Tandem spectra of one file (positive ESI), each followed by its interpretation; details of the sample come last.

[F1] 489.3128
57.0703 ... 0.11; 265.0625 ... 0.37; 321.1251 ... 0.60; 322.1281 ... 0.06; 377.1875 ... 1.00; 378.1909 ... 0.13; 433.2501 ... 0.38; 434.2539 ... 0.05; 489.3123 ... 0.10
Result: C29H46O4P+; most likely C29H45O4P as [M+H]+. No structure assigned. Class: Organic phosphoric acids and derivatives. It comes off at 564 s.
Fragment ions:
  m/z 489.3123 C29H46O4P+ (precursor)
  m/z 433.2501 C25H38O4P+ (loss of C4H8)
  m/z 377.1875 C21H30O4P+
  m/z 321.1251 C17H22O4P+
  m/z 265.0625 C13H14O4P+
  m/z 57.0703 C4H9+
Possible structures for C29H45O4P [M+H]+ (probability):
  bis(2,4-ditert-butylphenyl) methyl phosphate, COP(=O)(Oc1ccc(C(C)(C)C)cc1C(C)(C)C)Oc1ccc(C(C)(C)C)cc1C(C)(C)C: 0.30
  Cc1cc(C(C)(C)C)c(OP(=O)(O)Oc2ccc(C(C)(C)C)cc2C(C)(C)C)c(C(C)(C)C)c1 (in silico): 0.08
  not listed: 0.62

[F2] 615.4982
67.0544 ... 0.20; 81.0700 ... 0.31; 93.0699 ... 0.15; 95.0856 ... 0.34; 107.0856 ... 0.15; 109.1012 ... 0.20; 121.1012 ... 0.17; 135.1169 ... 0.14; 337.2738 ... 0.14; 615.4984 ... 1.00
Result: Composition C39H67O5+; not identified further. Class: Glycerolipids. It comes off at 564 s.
Fragment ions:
  m/z 615.4984 C39H67O5+ (precursor)
  m/z 337.2738 C21H37O3+
  m/z 135.1169 C10H15+
  m/z 121.1012 C9H13+
  m/z 109.1012 C8H13+
  m/z 107.0856 C8H11+
  m/z 95.0856 C7H11+
  m/z 93.0699 C7H9+
  m/z 81.0700 C6H9+
  m/z 67.0544 C5H7+

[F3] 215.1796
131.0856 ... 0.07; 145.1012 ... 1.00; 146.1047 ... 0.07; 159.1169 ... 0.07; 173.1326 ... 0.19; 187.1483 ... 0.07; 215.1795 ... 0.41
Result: Composition C16H23+; not identified further. It comes off at 567 s.
Fragment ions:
  m/z 215.1795 C16H23+ (precursor)
  m/z 187.1483 C14H19+ (loss of C2H4)
  m/z 173.1326 C13H17+ (loss of C3H6)
  m/z 159.1169 C12H15+ (loss of C4H8)
  m/z 145.1012 C11H13+ (loss of C5H10)
  m/z 131.0856 C10H11+ (loss of C6H12)

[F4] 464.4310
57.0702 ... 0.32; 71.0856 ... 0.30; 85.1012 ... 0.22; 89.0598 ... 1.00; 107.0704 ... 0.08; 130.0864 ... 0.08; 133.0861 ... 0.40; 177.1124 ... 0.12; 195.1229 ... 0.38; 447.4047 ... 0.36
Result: C26H58NO5+; most likely C26H54O5 as [M+NH4]+. No structure assigned. It comes off at 567 s.
Fragment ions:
  m/z 447.4047 C26H55O5+ (loss of NH3)
  m/z 195.1229 C8H19O5+
  m/z 107.0704 C4H11O3+
  m/z 85.1012 C6H13+
  m/z 71.0856 C5H11+
  m/z 57.0702 C4H9+
Possible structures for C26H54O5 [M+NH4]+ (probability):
  2-[2-[2-(2-octadecoxyethoxy)ethoxy]ethoxy]ethanol, CCCCCCCCCCCCCCCCCCOCCOCCOCCOCCO: 0.46
  not listed: 0.54

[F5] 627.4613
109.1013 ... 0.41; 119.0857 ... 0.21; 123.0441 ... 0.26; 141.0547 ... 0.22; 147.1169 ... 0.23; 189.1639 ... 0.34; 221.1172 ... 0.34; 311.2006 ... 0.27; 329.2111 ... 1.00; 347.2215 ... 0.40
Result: Best ion formula, uncertain: C39H63O6+. It comes off at 568 s.
Fragment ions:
  m/z 347.2215 C21H31O4+
  m/z 329.2111 C21H29O3+
  m/z 311.2006 C21H27O2+
  m/z 221.1172 C13H17O3+
  m/z 189.1639 C14H21+
  m/z 147.1169 C11H15+
  m/z 141.0547 C7H9O3+
  m/z 123.0441 C7H7O2+
  m/z 119.0857 C9H11+
  m/z 109.1013 C8H13+

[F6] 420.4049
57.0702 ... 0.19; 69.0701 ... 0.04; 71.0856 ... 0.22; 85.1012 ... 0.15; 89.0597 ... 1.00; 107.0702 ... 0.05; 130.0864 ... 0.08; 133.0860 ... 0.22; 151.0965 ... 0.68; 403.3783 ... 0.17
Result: C24H54NO4+; most likely C24H50O4 as [M+NH4]+. No structure assigned. It comes off at 569 s.
Fragment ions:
  m/z 403.3783 C24H51O4+ (loss of NH3)
  m/z 151.0965 C6H15O4+
  m/z 107.0702 C4H11O3+
  m/z 85.1012 C6H13+
  m/z 71.0856 C5H11+
  m/z 57.0702 C4H9+
Possible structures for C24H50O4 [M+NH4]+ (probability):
  2-[2-(2-octadecoxyethoxy)ethoxy]ethanol, CCCCCCCCCCCCCCCCCCOCCOCCOCCO: 0.46
  CC(C)CCCCCCCCCCCCCCCOCCOCCOCCO (in silico): 0.06
  not listed: 0.48

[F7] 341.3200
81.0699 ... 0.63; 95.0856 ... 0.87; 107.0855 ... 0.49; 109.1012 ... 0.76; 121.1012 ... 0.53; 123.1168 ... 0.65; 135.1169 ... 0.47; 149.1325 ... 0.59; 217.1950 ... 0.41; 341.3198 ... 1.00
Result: Composition C25H41+; not identified further. It comes off at 570 s.
Fragment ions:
  m/z 341.3198 C25H41+ (precursor)
  m/z 217.1950 C16H25+
  m/z 149.1325 C11H17+
  m/z 135.1169 C10H15+
  m/z 123.1168 C9H15+
  m/z 121.1012 C9H13+
  m/z 109.1012 C8H13+
  m/z 107.0855 C8H11+
  m/z 95.0856 C7H11+
  m/z 81.0699 C6H9+

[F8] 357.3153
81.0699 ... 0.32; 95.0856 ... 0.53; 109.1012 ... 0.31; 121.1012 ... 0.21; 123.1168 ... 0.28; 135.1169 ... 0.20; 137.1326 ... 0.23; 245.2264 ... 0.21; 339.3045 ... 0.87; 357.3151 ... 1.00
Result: C25H41O+; most likely C25H40O as [M+H]+. No structure assigned. It comes off at 571 s.
Fragment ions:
  m/z 357.3151 C25H41O+ (precursor)
  m/z 339.3045 C25H39+ (loss of H2O)
  m/z 245.2264 C18H29+
  m/z 137.1326 C10H17+
  m/z 135.1169 C10H15+
  m/z 123.1168 C9H15+
  m/z 121.1012 C9H13+
  m/z 109.1012 C8H13+
  m/z 95.0856 C7H11+
  m/z 81.0699 C6H9+

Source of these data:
Organism: Alternaria
Instrument: Q Exactive
Run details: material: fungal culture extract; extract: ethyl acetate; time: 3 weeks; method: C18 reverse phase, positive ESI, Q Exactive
Project: Chemical and Genetic Fungal Diversity
Accession: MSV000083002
